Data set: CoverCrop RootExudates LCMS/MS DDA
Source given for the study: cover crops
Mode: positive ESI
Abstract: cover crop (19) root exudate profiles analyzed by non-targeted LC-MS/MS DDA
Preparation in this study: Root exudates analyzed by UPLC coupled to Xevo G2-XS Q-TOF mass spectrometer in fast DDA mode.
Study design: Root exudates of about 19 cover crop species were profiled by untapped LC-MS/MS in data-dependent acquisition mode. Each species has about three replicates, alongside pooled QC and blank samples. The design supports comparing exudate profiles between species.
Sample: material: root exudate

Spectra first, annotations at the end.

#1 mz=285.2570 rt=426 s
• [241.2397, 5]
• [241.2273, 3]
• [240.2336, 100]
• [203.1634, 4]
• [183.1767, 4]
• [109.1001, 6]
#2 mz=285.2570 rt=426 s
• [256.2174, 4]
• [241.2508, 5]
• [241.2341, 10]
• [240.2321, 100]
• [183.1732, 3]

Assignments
1 (285.2570): Ion formula C16H33N2O2+; adduct and structure open.
2 (285.2570): Ion formula C16H33N2O2+; adduct and structure open.
